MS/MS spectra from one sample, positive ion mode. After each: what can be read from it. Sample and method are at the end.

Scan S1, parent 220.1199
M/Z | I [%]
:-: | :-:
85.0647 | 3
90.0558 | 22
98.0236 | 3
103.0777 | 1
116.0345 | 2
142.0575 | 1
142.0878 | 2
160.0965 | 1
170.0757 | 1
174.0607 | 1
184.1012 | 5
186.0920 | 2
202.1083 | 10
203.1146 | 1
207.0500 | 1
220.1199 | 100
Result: Best structure, with high confidence: pantothenic acid, CC(C)(CO)C(O)C(=O)NCCC(=O)O (C9H17NO5, [M+H]+). Class: Organooxygen compounds. RT = 96 s.
Possible structures for C9H17NO5 [M+H]+ (probability): pantothenic acid, CC(C)(CO)C(O)C(=O)NCCC(=O)O (90%); other (10%)
Annotated peaks: 85.0647 C5H9O+; 90.0558 C3H8NO2+; 98.0236 C4H4NO2+; 116.0345 C4H6NO3+ from *C(=O)NCCC(=O)O; 142.0878 C7H12NO2+ (C2H6O3 lost); 202.1083 C9H16NO4+ (H2O lost); 220.1199 C9H18NO5+ precursor

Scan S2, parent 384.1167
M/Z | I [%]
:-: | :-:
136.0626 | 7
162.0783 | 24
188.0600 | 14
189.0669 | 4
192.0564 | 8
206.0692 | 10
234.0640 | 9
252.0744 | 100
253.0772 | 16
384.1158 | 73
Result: [M+H]+, C14H17N5O8, O=C(O)CC(Nc1ncnc2c1ncn2C1OC(CO)C(O)C1O)C(=O)O, S-N6-succinyladenosine [level 2]. (Purine nucleosides). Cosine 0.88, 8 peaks. RT = 96 s.
Annotated peaks: 252.0744 C9H10N5O4+ from *n1cnc2c(NC(CC(=O)O)C(=O)O)ncnc21; 384.1158 C14H18N5O8+ precursor

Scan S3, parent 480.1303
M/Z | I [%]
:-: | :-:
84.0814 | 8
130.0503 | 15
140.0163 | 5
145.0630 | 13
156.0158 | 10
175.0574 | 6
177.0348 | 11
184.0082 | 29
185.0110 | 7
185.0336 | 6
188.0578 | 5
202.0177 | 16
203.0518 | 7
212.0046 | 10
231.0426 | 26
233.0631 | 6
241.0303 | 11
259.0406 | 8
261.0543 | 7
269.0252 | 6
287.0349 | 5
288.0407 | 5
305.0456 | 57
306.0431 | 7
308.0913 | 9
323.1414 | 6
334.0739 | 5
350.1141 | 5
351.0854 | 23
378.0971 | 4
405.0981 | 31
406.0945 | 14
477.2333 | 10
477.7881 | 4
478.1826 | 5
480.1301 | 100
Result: Likely formula C17H25N3O11S ([M+H]+, ion C17H26N3O11S+). Class: Carboxylic acids and derivatives. RT = 99 s.
Annotated peaks: 84.0814 C5H10N+; 130.0503 C5H8NO3+; 140.0163 C6H6NOS+; 145.0630 C5H9N2O3+; 156.0158 C2H6NO7+; 184.0082 C7H6NO3S+; 188.0578 C7H10NO5+; 202.0177 C7H8NO4S+; 231.0426 C11H7N2O4+; 287.0349 C10H11N2O6S+; 288.0407 C7H14NO9S+; 305.0456 C10H13N2O7S+; 334.0739 C11H16N3O7S+; 351.0854 C15H15N2O8+; 405.0981 C15H21N2O9S+ (C2H5NO2 lost); 406.0945 C14H20N3O9S+ (C3H6O2 lost); 480.1301 C17H26N3O11S+ precursor

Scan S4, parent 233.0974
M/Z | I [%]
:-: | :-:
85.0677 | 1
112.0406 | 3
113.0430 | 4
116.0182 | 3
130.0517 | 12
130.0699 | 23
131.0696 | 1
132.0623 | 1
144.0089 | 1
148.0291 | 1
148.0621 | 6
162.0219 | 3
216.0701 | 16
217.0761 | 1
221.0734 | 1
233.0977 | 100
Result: Likely formula C9H16N2O3S ([M+H]+, ion C9H17N2O3S+). Class: Carboxylic acids and derivatives. RT = 108 s.
Possible structures for C9H16N2O3S [M+H]+ (probability): C=CCCSCC(N)C(=O)NCC(=O)O (in silico) (6%); CC1(C)CSCC(C(=O)NCC(=O)O)N1 (in silico) (4%); other (90%)
Annotated peaks: 112.0406 C5H6NO2+; 113.0430 C6H9S+; 116.0182 C4H6NOS+; 130.0517 C5H8NO3+; 130.0699 C6H12NS+; 216.0701 C9H14NO3S+ (NH3 lost); 233.0977 C9H17N2O3S+ precursor

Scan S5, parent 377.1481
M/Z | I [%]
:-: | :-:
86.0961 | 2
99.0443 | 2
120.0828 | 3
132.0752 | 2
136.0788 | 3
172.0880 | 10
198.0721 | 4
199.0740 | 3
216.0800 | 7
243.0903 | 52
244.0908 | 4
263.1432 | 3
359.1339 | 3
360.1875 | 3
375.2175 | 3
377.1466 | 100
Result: [M+H]+ of C17H20N4O6: Riboflavin, Cc1cc2nc3c(=O)[nH]c(=O)nc-3n(CC(O)C(O)C(O)CO)c2cc1C, or an isomer much like it. Class: Pteridines and derivatives. RT = 113 s.
Possible structures for C17H20N4O6 [M+H]+ (probability): Riboflavin, Cc1cc2nc3c(=O)[nH]c(=O)nc-3n(CC(O)C(O)C(O)CO)c2cc1C (45%); other (55%)
Annotated peaks: 86.0961 C5H12N+; 99.0443 C5H7O2+; 120.0828 C8H10N+; 172.0880 C10H10N3+; 198.0721 C4H12N3O6+; 199.0740 C8H11N2O4+; 263.1432 C14H19N2O3+; 377.1466 C17H21N4O6+ precursor

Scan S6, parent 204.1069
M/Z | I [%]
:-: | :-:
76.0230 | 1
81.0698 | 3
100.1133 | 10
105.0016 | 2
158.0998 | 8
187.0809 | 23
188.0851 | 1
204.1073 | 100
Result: Likely formula C9H17NO2S ([M+H]+, ion C9H18NO2S+). Class: Carboxylic acids and derivatives. RT = 126 s.
Possible structures for C9H17NO2S [M+H]+ (probability): 2-pentyl-1,3-thiazolidine-4-carboxylic acid, CCCCCC1NC(C(=O)O)CS1 (25%); 2-pentan-2-yl-1,3-thiazolidine-4-carboxylic acid, CCCC(C)C1NC(C(=O)O)CS1 (10%); CC(C)CCC1NC(C(=O)O)CS1 (in silico) (6%); other (59%)
Annotated peaks: 76.0230 C2H6NS+; 81.0698 C6H9+; 100.1133 C6H14N+; 105.0016 C3H5O2S+ (C6H13N lost); 158.0998 C8H16NS+ (CH2O2 lost); 187.0809 C9H15O2S+ (NH3 lost); 204.1073 C9H18NO2S+ precursor

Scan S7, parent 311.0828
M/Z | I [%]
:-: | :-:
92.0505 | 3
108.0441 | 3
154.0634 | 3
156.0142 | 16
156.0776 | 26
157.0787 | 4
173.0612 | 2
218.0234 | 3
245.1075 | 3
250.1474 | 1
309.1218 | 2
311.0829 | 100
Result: [M+H]+ of C12H14N4O4S: Sulfadimethoxine, COc1cc(NS(=O)(=O)c2ccc(N)cc2)nc(OC)n1, or an isomer much like it. Class: Benzene and substituted derivatives. RT = 146 s.
Possible structures for C12H14N4O4S [M+H]+ (probability): Sulfadimethoxine, COc1cc(NS(=O)(=O)c2ccc(N)cc2)nc(OC)n1 (38%); sulphamoprine, COc1cc(OC)nc(NS(=O)(=O)c2ccc(N)cc2)n1 (9%); Sulfadoxine, COc1ncnc(NS(=O)(=O)c2ccc(N)cc2)c1OC (5%); other (48%)
Annotated peaks: 92.0505 C6H6N+; 156.0776 C6H10N3O2+; 311.0829 C12H15N4O4S+ precursor

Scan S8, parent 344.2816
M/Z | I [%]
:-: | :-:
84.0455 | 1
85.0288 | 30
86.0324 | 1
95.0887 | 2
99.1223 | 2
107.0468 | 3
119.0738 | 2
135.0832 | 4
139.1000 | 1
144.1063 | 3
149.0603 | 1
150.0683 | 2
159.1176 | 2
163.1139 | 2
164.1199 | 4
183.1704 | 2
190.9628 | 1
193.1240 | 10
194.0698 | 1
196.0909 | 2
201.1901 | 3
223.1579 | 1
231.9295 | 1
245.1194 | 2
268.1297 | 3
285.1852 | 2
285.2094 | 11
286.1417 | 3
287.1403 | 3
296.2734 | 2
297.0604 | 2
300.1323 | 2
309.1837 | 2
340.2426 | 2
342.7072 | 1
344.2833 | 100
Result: Ion formula C19H38NO4+; adduct and structure open. Class: Fatty Acyls. RT = 190 s.
Annotated peaks: 84.0455 C4H6NO+; 85.0288 C4H5O2+; 149.0603 C9H9O2+; 159.1176 C12H15+; 163.1139 C11H15O+; 285.2094 C16H29O4+ (C3H9N lost); 344.2833 C19H38NO4+ precursor

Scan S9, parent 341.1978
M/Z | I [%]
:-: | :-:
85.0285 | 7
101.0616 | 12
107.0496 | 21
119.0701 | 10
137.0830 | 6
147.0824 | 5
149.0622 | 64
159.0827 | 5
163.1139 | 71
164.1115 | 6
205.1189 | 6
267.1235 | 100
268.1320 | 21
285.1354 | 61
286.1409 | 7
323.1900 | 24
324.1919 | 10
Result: Ion formula C18H29O6+; adduct and structure open. RT = 191 s.
Annotated peaks: 85.0285 C4H5O2+; 101.0616 C5H9O2+; 107.0496 C7H7O+; 119.0701 C5H11O3+; 137.0830 C5H13O4+; 147.0824 C10H11O+; 149.0622 C9H9O2+; 159.0827 C11H11O+; 163.1139 C11H15O+; 267.1235 C14H19O5+ (C4H10O lost); 285.1354 C14H21O6+ (C4H8 lost); 323.1900 C18H27O5+ (H2O lost)

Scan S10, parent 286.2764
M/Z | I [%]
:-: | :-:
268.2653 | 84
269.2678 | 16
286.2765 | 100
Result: Likely formula C17H35NO2 ([M+H]+, ion C17H36NO2+). RT = 193 s.
Annotated peaks: 268.2653 C17H34NO+ (H2O lost); 286.2765 C17H36NO2+ precursor

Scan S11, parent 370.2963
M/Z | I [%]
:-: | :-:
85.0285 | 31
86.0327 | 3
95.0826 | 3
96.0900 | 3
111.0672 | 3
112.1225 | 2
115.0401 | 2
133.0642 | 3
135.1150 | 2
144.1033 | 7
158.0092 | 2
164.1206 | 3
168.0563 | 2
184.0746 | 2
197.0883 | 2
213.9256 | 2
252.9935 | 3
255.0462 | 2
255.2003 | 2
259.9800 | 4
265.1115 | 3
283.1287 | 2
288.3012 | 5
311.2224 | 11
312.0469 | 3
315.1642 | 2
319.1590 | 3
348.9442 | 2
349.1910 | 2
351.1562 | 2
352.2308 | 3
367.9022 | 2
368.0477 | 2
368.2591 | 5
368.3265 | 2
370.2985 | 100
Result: acylcarnitine; CAR 14:1; C21H39NO4; [M+H]+. RT = 198 s.
Annotated peaks: 85.0285 C4H5O2+; 115.0401 C5H7O3+; 144.1033 C7H14NO2+; 311.2224 C18H31O4+ (C3H9N lost); 370.2985 C21H40NO4+ precursor

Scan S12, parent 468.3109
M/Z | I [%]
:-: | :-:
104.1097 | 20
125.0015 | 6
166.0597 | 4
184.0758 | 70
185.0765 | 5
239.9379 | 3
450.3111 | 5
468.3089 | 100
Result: Ion formula C22H47NO7P+; adduct and structure open. Class: Glycerophospholipids. RT = 206 s.
Annotated peaks: 125.0015 C2H6O4P+; 468.3089 C22H47NO7P+ precursor

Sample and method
Organism: Mus musculus
Acquired on: Bruker impact HD (Q-TOF)
Time: embryonic day 17.5
Material: maternal brain
Title: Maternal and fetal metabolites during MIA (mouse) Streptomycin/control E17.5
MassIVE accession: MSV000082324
